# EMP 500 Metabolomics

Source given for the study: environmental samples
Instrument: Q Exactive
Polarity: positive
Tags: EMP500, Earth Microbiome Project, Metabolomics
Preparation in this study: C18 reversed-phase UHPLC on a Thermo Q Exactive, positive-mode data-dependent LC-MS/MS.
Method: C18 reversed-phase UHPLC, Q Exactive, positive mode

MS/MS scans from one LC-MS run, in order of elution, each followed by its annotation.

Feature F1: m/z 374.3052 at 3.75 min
55.0547 7 C4H7+
67.0545 26 C5H7+
69.0701 10 C5H9+
79.0543 22 C6H7+
81.0700 28 C6H9+
91.0541 23 C7H7+
93.0698 27 C7H9+
95.0854 22 C7H11+
105.0698 18 C8H9+
107.0854 13 C8H11+
109.1011 8 C8H13+
117.0697 10 C9H9+
119.0854 15 C9H11+
121.1011 11 C9H13+
131.0854 16 C10H11+
133.1011 11 C10H13+
145.1011 11 C11H13+
374.3053 100 precursor
Interpretation: Ion formula C24H40NO2+; adduct and structure open. Confidence 0.99.

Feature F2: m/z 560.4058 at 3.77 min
56.0500 35 C3H6N+
57.0340 62 C3H5O+
67.0545 39 C5H7+
79.0543 45 C6H7+
81.0700 49 C6H9+
91.0542 45 C7H7+
93.0698 50 C7H9+
95.0854 45 C7H11+
104.0705 100 C4H10NO2+
104.1069 39 C5H14NO+
105.0700 33 C8H9+
119.0857 28 C9H11+
131.0856 47 C10H11+
132.0655 50 C5H10NO3+
385.3581 28 C26H45N2+ (loss of C6H9NO5)
457.3417 46 C28H45N2O3+ (loss of C4H9NO2)
542.3948 35 C32H52N3O4+ (loss of H2O)
560.4060 81 precursor
Interpretation: Ion formula C32H54N3O5+; adduct and structure open. Confidence 0.96.

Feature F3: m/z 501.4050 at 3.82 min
62.0604 12 C2H8NO+
67.0545 12 C5H7+
74.0603 15 C3H8NO+
79.0544 15 C6H7+
81.0699 14 C6H9+
91.0542 13 C7H7+
93.0699 13 C7H9+
95.0855 11 C7H11+
105.0699 10 C8H9+
107.0854 7 C8H11+
117.0697 7 C9H9+
119.0855 9 C9H11+
121.1011 5 C9H13+
131.0855 10 C10H11+
140.0683 6
145.1012 8 C11H13+
483.3947 13 C31H51N2O2+ (loss of H2O)
501.4048 100 precursor
Interpretation: Tentative composition C31H53N2O3+. Confidence 0.70.

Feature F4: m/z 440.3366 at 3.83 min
67.0546 65 C5H7+
69.0705 44 C5H9+
79.0543 70 C6H7+
81.0700 100 C6H9+
91.0542 77 C7H7+
93.0699 71 C7H9+
95.0854 63 C7H11+
104.1070 64
105.0699 49 C8H9+
107.0857 39 C8H11+
109.1016 30 C8H13+
117.0701 34 C9H9+
119.0861 37 C9H11+
121.1016 43 C9H13+
131.0854 53 C10H11+
145.1021 31 C11H13+
352.2850 31 C21H38NO3+ (loss of C4H8O2)
432.3293 73
Interpretation: Ion formula C25H46NO5+; adduct and structure open. Confidence 0.99.

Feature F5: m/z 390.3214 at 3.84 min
55.0547 12 C4H7+
57.0339 15 C3H5O+
67.0545 44 C5H7+
69.0701 20 C5H9+
71.0858 15 C5H11+
79.0543 18 C6H7+
81.0700 100 C6H9+
83.0856 26 C6H11+
91.0542 10 C7H7+
93.0699 30 C7H9+
95.0855 73 C7H11+
97.1011 14 C7H13+
99.0804 12 C6H11O+
107.0855 29 C8H11+
109.1011 29 C8H13+
119.0855 9 C9H11+
121.1011 47 C9H13+
163.1481 45 C12H19+
Interpretation: Ion C21H44NO5+, likely [M+NH4]+ of C21H40O5; structure open. Confidence 0.94.

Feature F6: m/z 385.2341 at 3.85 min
67.0545 35 C5H7+
69.0702 14 C5H9+
79.0544 34 C6H7+
81.0700 32 C6H9+
91.0542 36 C7H7+
93.0698 33 C7H9+
95.0855 27 C7H11+
105.0699 27 C8H9+
107.0855 16 C8H11+
117.0696 18 C9H9+
119.0856 23 C9H11+
129.0697 13 C10H9+
131.0858 20 C10H11+
133.1012 12 C10H13+
145.1012 12 C11H13+
367.2244 59 C22H32NaO3+ (loss of H2O)
368.3318 11
385.2348 100 precursor
Interpretation: Ion C22H34NaO4+, likely [M+Na]+ of C22H34O4; structure open. Confidence 0.94.

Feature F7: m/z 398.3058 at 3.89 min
67.0546 37 C5H7+
69.0702 16 C5H9+
73.0287 20
79.0544 31 C6H7+
81.0700 34 C6H9+
89.0598 20
91.0542 40 C7H7+
93.0698 33 C7H9+
95.0854 33 C7H11+
105.0700 26 C8H9+
107.0855 18 C8H11+
117.0697 19 C9H9+
119.0855 23 C9H11+
121.1012 18 C9H13+
131.0855 23 C10H11+
133.1011 18 C10H13+
145.1012 18 C11H13+
398.3058 100 precursor
Interpretation: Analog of rosiptor (C=C1CCC2C(CN)C(C3(C)CCC(O)CC3CO)CCC12C); mass difference +76.0313, +C6H4. Ion C26H40NO2+, neutral C26H39NO2. The scaffold is a hypothesis.

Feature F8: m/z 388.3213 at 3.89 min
67.0545 41 C5H7+
69.0702 15 C5H9+
79.0544 36 C6H7+
81.0700 48 C6H9+
89.0597 25
91.0542 33 C7H7+
93.0699 37 C7H9+
95.0855 39 C7H11+
103.0390 17
105.0699 25 C8H9+
107.0855 19 C8H11+
109.1012 14 C8H13+
119.0855 21 C9H11+
121.1012 16 C9H13+
131.0855 24 C10H11+
133.1010 16 C10H13+
145.1012 16 C11H13+
388.3210 100 precursor
Interpretation: Ion formula C25H42NO2+; adduct and structure open. Confidence 0.99.

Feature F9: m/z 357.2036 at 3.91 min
55.0547 8 C4H7+
67.0546 19 C5H7+
69.0702 9 C5H9+
79.0544 16 C6H7+
81.0700 18 C6H9+
91.0541 14 C7H7+
93.0698 14 C7H9+
95.0855 14 C7H11+
105.0700 10 C8H9+
107.0856 6 C8H11+
117.0696 6 C9H9+
119.0854 7 C9H11+
121.1012 5 C9H13+
131.0854 5 C10H11+
135.0665 7
257.1024 7
258.1066 6
357.2036 100 precursor
Interpretation: Ion C20H30NaO4+, likely [M+Na]+ of C20H30O4; structure open. Confidence 0.91.

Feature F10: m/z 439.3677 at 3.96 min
67.0545 38 C5H7+
69.0701 16 C5H9+
72.0447 21 C3H6NO+
79.0544 34 C6H7+
81.0700 45 C6H9+
91.0542 41 C7H7+
93.0699 35 C7H9+
95.0855 30 C7H11+
105.0698 33 C8H9+
107.0855 20 C8H11+
117.0698 17 C9H9+
119.0856 20 C9H11+
131.0855 30 C10H11+
145.1014 21 C11H13+
353.1668 19
421.3576 100 C29H45N2+ (loss of H2O)
422.3607 17
439.3691 29 precursor
Interpretation: Tentative composition C29H47N2O+. Confidence 0.61.

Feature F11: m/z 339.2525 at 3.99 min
67.0545 14 C5H7+
69.0701 9 C5H9+
71.0493 9
81.0700 15 C6H9+
91.0541 9 C7H7+
93.0699 10 C7H9+
95.0856 16 C7H11+
105.0697 8 C8H9+
109.1011 10 C8H13+
121.1010 9 C9H13+
133.1010 10 C10H13+
151.1118 35 C10H15O+ (loss of C10H20O3)
251.2003 12
265.2516 8
275.2364 16
303.2310 33 C20H31O2+ (loss of 2 H2O)
321.2420 100 C20H33O3+ (loss of H2O)
322.2455 10
Interpretation: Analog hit: FA 18:2;O3 | [M+H-H2O]+ | delta +28.0313 | +C2H4. That gives C20H35O4+. The formula is firmer than the structure.

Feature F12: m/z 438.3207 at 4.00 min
67.0545 76 C5H7+
69.0701 43 C5H9+
79.0544 65 C6H7+
81.0700 74 C6H9+
91.0542 100 C7H7+
93.0698 75 C7H9+
95.0855 64 C7H11+
105.0699 52 C8H9+
107.0855 37 C8H11+
117.0698 80 C9H9+
119.0854 58 C9H11+
129.0698 56 C10H9+
131.0854 90 C10H11+
133.1010 46 C10H13+
143.0855 58 C11H11+
145.1011 58 C11H13+
157.1011 41 C12H13+
171.1165 40 C13H15+
Interpretation: Ion formula C25H44NO5+; adduct and structure open. Confidence 0.99.

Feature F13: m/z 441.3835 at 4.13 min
67.0545 48 C5H7+
69.0701 26 C5H9+
79.0545 39 C6H7+
81.0699 63 C6H9+
91.0541 53 C7H7+
93.0698 45 C7H9+
95.0855 47 C7H11+
104.1068 44 C5H14NO+
105.0698 37 C8H9+
107.0857 28 C8H11+
117.0698 30 C9H9+
119.0854 28 C9H11+
131.0854 44 C10H11+
133.1009 27 C10H13+
145.1010 37 C11H13+
383.1873 37
423.3745 39 C29H47N2+ (loss of H2O)
441.3841 100 precursor
Interpretation: Formula only (level 4): C29H48N2O, [M+H]+.

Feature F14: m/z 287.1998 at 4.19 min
67.0545 19 C5H7+
79.0543 17 C6H7+
81.0700 23 C6H9+
91.0541 30 C7H7+ (loss of C12H20O2)
93.0698 24 C7H9+ (loss of C12H18O2)
95.0855 11 C7H11+ (loss of C12H16O2)
105.0698 16 C8H9+ (loss of C11H18O2)
117.0697 51 C9H9+ (loss of C10H18O2)
119.0855 18 C9H11+ (loss of C10H16O2)
131.0854 57 C10H11+ (loss of C9H16O2)
145.1012 33 C11H13+ (loss of C8H14O2)
157.1011 11 C12H13+ (loss of C7H14O2)
159.1169 27 C12H15+ (loss of C7H12O2)
171.1167 25 C13H15+ (loss of C6H12O2)
173.1325 20 C13H17+ (loss of C6H10O2)
185.1325 16 C14H17+ (loss of C5H10O2)
269.1898 17 C19H25O+ (loss of H2O)
287.1999 100 precursor
Interpretation: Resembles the [M+H-H2O]+ spectrum of FA 20:5;O (m/z 301.2162); the precursor differs by -CH2. That gives C19H27O2+. The formula is firmer than the structure.

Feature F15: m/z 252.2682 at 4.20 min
55.0548 9 C4H7+ (loss of C13H27N)
56.0499 13 C3H6N+ (loss of C14H28)
57.0703 3 C4H9+ (loss of C13H25N)
67.0545 14 C5H7+ (loss of C12H27N)
69.0702 12 C5H9+ (loss of C12H25N)
70.0654 6 C4H8N+ (loss of C13H26)
71.0858 2 C5H11+ (loss of C12H23N)
79.0542 2 C6H7+ (loss of C11H27N)
81.0700 15 C6H9+ (loss of C11H25N)
83.0855 11 C6H11+ (loss of C11H23N)
84.0807 2 C5H10N+ (loss of C12H24)
91.0540 3
93.0697 2 C7H9+ (loss of C10H25N)
95.0855 17 C7H11+ (loss of C10H23N)
97.1011 8 C7H13+ (loss of C10H21N)
109.1011 5 C8H13+ (loss of C9H21N)
136.1116 3
252.2683 100 precursor
Interpretation: Ion formula C17H34N+; adduct and structure open. Confidence 0.99.

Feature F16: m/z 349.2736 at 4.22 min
67.0545 5 C5H7+
69.0701 9 C5H9+
81.0699 5 C6H9+
83.0856 5 C6H11+
93.0698 5 C7H9+
95.0854 6 C7H11+
107.0854 7 C8H11+
119.0855 6 C9H11+
121.1010 5 C9H13+
133.1010 9 C10H13+
135.0803 5 C9H11O+
135.1168 7 C10H15+
175.1481 6 C13H19+ (loss of C9H18O3)
191.1429 11
303.2673 19
331.2627 100 C22H35O2+ (loss of H2O)
332.2659 11
Interpretation: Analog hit: FA 18:3 | [M+H-H2O]+ | delta +88.0524 | +C4H8O2. Ion formula C22H37O3+. Treat the relationship as a lead only.

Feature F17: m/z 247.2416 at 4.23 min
55.0547 7 C4H7+ (loss of C14H24)
67.0545 57 C5H7+ (loss of C13H24)
69.0701 12 C5H9+ (loss of C13H22)
79.0543 15 C6H7+ (loss of C12H24)
81.0699 74 C6H9+ (loss of C12H22)
83.0855 17 C6H11+ (loss of C12H20)
93.0698 24 C7H9+ (loss of C11H22)
95.0854 100 C7H11+ (loss of C11H20)
97.1011 7 C7H13+ (loss of C11H18)
107.0854 16 C8H11+ (loss of C10H20)
109.1011 50 C8H13+ (loss of C10H18)
121.1011 58 C9H13+ (loss of C9H18)
123.1167 13 C9H15+ (loss of C9H16)
135.1167 56 C10H15+ (loss of C8H16)
149.1324 27 C11H17+ (loss of C7H14)
151.1480 8 C11H19+ (loss of C7H12)
165.1637 8 C12H21+ (loss of C6H10)
247.2417 30 precursor
Interpretation: Ion formula C18H31+; adduct and structure open. Confidence 1.00.

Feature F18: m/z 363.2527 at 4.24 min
67.0545 65 C5H7+
69.0701 53 C5H9+
79.0543 55 C6H7+
81.0700 100 C6H9+
91.0542 77 C7H7+
93.0698 78 C7H9+
95.0854 75 C7H11+
105.0698 68 C8H9+
107.0854 55 C8H11+
117.0698 97 C9H9+
119.0854 63 C9H11+
121.1011 65 C9H13+
129.0697 68 C10H9+
131.0854 85 C10H11+
133.1010 55 C10H13+
143.0854 57 C11H11+
171.1166 57 C13H15+ (loss of C9H20O4)
327.2313 66
Interpretation: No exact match. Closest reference: 7-hydroxy-1,4a-dimethyl-9-oxo-7-propan-2-yl-2,3,4,4b,5,6,10,10a-octahydrophenanthrene-1-carboxylic acid, CC(C)C1(O)C=C2C(=O)CC3C(C)(C(=O)O)CCCC3(C)C2CC1 ([M+H]+ 335.2217), shifted by +28.0313 (+C2H4). So [M+H]+ of C22H34O4. The formula is firmer than the structure.

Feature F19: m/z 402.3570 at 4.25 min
67.0546 43
69.0702 19
79.0544 14 C6H7+
81.0700 73 C6H9+
83.0856 20 C6H11+
93.0699 20 C7H9+
95.0855 100 C7H11+
97.1011 21 C7H13+
107.0854 15 C8H11+
109.1011 58 C8H13+
121.1011 37 C9H13+
123.1167 27 C9H15+
135.1167 37 C10H15+
137.1324 14 C10H17+
149.1325 23 C11H17+
151.1482 19 C11H19+
163.1482 16 C12H19+
247.2418 29
Interpretation: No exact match. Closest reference: MG 18:1 ([M+NH4]+ 374.3265), shifted by +28.0313 (+C2H4). So [M+NH4]+ of C23H44O4. The link is tentative.

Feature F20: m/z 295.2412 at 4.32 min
67.0545 11 C5H7+
81.0699 12 C6H9+
91.0542 10 C7H7+
95.0855 12 C7H11+
117.0697 11 C9H9+ (loss of C13H22)
129.0698 9 C10H9+ (loss of C12H22)
131.0856 10 C10H11+ (loss of C12H20)
143.0855 9 C11H11+ (loss of C11H20)
145.1011 9 C11H13+ (loss of C11H18)
157.1010 9 C12H13+ (loss of C10H18)
171.1167 13 C13H15+ (loss of C9H16)
185.1324 14 C14H17+ (loss of C8H14)
199.1477 9 C15H19+ (loss of C7H12)
211.1479 12 C16H19+ (loss of C6H12)
213.1637 12 C16H21+ (loss of C6H10)
225.1639 14 C17H21+ (loss of C5H10)
239.1790 9 C18H23+ (loss of C4H8)
295.2412 100 precursor
Interpretation: Ion formula C22H31+; adduct and structure open. Confidence 0.92.

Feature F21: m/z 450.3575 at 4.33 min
67.0545 67 C5H7+
79.0545 46 C6H7+
81.0699 58 C6H9+
91.0543 63 C7H7+
93.0698 44 C7H9+
95.0855 58 C7H11+
104.1070 100 C5H14NO+
105.0700 33 C8H9+
107.0855 27 C8H11+
109.1011 32 C8H13+
117.0698 44 C9H9+
119.0857 28 C9H11+
129.0698 36 C10H9+
131.0856 41 C10H11+
143.0856 33 C11H11+
145.1013 29 C11H13+
171.1167 30 C13H15+
173.1326 25 C13H17+
Interpretation: Tentative composition C27H48NO4+. Confidence 0.63.

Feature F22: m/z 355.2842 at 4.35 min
57.0339 25 C3H5O+
67.0545 50 C5H7+
69.0701 21 C5H9+
71.0858 100 C5H11+
79.0543 13 C6H7+
81.0700 71 C6H9+
83.0856 18 C6H11+
93.0698 21 C7H9+
95.0854 48 C7H11+
99.0803 88 C6H11O+
107.0854 16 C8H11+
109.1011 38 C8H13+
123.1167 28 C9H15+
127.1116 31 C8H15O+
149.1324 26 C11H17+
151.1116 16 C10H15O+
173.1171 55 C9H17O3+ (loss of C12H22O)
263.2364 22 C18H31O+ (loss of C3H8O3)
Interpretation: Ion formula C21H39O4+; adduct and structure open. Confidence 1.00.

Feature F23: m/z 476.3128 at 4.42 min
62.0604 23 C2H8NO+
67.0546 30 C5H7+
81.0700 41 C6H9+
89.0597 55
93.0699 29 C7H9+
95.0855 48 C7H11+
98.9841 21 H4O4P+
104.1067 27 C5H14NO+
107.0856 27 C8H11+
109.1012 20 C8H13+
122.0813 20 C4H12NO3+
127.0617 22
133.0861 24
135.1168 34 C10H15+
155.0105 20 C3H8O5P+
304.2993 100 C21H38N+ (loss of C3H9O6P)
322.3094 50 C21H40NO+ (loss of C3H7O5P)
476.3143 33 precursor
Interpretation: Ion C24H47NO6P+, likely [M+H]+ of C24H46NO6P; structure open. Confidence 0.86.

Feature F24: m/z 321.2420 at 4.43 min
67.0543 3 C5H7+
69.0701 4 C5H9+
81.0699 6 C6H9+
83.0857 3 C6H11+
93.0699 5 C7H9+
95.0855 8 C7H11+
107.0855 4 C8H11+
109.0648 4 C7H9O+
109.1010 4 C8H13+
119.0855 3 C9H11+
121.1013 4 C9H13+
123.0804 12 C8H11O+ (loss of C12H22O2)
149.1323 3 C11H17+ (loss of C9H16O3)
151.1116 40 C10H15O+ (loss of C10H18O2)
179.1430 19 C12H19O+ (loss of C8H14O2)
265.1794 9 C16H25O3+ (loss of C4H8)
303.2308 6 C20H31O2+ (loss of H2O)
321.2419 100 precursor
Interpretation: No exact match. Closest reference: FA 18:4 ([M+H]+ 277.2162), shifted by +44.0262 (+C2H4O). That gives C20H32O3 ([M+H]+). The link is tentative.

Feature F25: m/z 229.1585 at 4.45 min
81.0700 14 C6H9+ (loss of C10H12O)
83.0855 38 C6H11+ (loss of C10H10O)
91.0544 10 C7H7+ (loss of C9H14O)
93.0698 6 C7H9+ (loss of C9H12O)
95.0854 15 C7H11+ (loss of C9H10O)
117.0697 50 C9H9+ (loss of C7H12O)
119.0854 7 C9H11+ (loss of C7H10O)
129.0699 35 C10H9+ (loss of C6H12O)
131.0854 55 C10H11+ (loss of C6H10O)
141.0699 20 C11H9+ (loss of C5H12O)
143.0857 33 C11H11+ (loss of C5H10O)
145.1012 30 C11H13+ (loss of C5H8O)
147.0805 22 C10H11O+ (loss of C6H10)
155.0856 14 C12H11+ (loss of C4H10O)
169.1010 42 C13H13+ (loss of C3H8O)
183.1165 7 C14H15+ (loss of C2H6O)
211.1473 30 C16H19+ (loss of H2O)
229.1596 100 precursor
Interpretation: Ion formula C16H21O+; adduct and structure open. Confidence 1.00.

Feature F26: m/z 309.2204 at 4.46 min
67.0545 7 C5H7+
79.0544 5 C6H7+
81.0699 8 C6H9+
91.0542 7 C7H7+
95.0855 7 C7H11+
119.0854 5 C9H11+ (loss of C13H18O)
169.1010 5 C13H13+ (loss of C9H16O)
181.1010 8 C14H13+ (loss of C8H16O)
183.1164 5 C14H15+ (loss of C8H14O)
195.1165 6 C15H15+ (loss of C7H14O)
199.1110 6 C14H15O+ (loss of C8H14)
221.1321 7 C17H17+ (loss of C5H12O)
235.1474 5 C18H19+ (loss of C4H10O)
249.1635 5 C19H21+ (loss of C3H8O)
265.1949 9 C20H25+ (loss of C2H4O)
267.2103 5 C20H27+ (loss of C2H2O)
291.2102 33 C22H27+ (loss of H2O)
309.2204 100 precursor
Interpretation: Ion formula C22H29O+; adduct and structure open. Confidence 0.92.

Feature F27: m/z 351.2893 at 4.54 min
55.0547 19 C4H7+
57.0340 21 C3H5O+
67.0545 43 C5H7+
69.0701 28 C5H9+
79.0545 16 C6H7+
81.0700 73 C6H9+
83.0854 24 C6H11+
91.0543 19 C7H7+
93.0702 21 C7H9+
95.0855 60 C7H11+
97.1012 21 C7H13+
105.0699 15 C8H9+
109.1012 32 C8H13+
117.0546 42 C5H9O3+
123.1167 17 C9H15+
147.1169 18 C11H15+
259.2418 19 C19H31+ (loss of C3H8O3)
351.2883 100 precursor
Interpretation: Ion formula C22H39O3+; adduct and structure open. Class: Glycerolipids. Confidence 1.00.

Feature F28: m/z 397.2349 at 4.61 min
55.0547 1 C4H7+
67.0546 2 C5H7+
69.0702 3 C5H9+
79.0545 2 C6H7+
81.0700 2 C6H9+
91.0541 2 C7H7+
93.0698 2 C7H9+
95.0856 2 C7H11+
105.0697 1 C8H9+
107.0853 1 C8H11+
119.0858 1 C9H11+
121.1010 1 C9H13+
131.0851 1 C10H11+
145.1010 1 C11H13+
189.0884 1 C10H14NaO2+
244.1073 2 C13H17NaO3+•
366.1447 1
397.2352 100 precursor
Interpretation: Ion C23H34NaO4+, likely [M+Na]+ of C23H34O4; structure open. Confidence 0.96.

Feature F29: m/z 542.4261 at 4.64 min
57.0704 21 C4H9+
71.0858 18 C5H11+
73.0651 6 C4H9O+
85.1013 20 C6H13+
87.0442 6 C4H7O2+
89.0597 100 C4H9O2+
104.1070 14
117.0910 5 C6H13O2+
133.0858 46 C6H13O3+
177.1122 14 C8H17O4+
371.2277 6 C16H35O9+ (loss of C11H25N)
483.2838 6
525.4006 5 C27H57O9+ (loss of NH3)
Interpretation: Ion formula C27H60NO9+; adduct and structure open. Confidence 1.00.
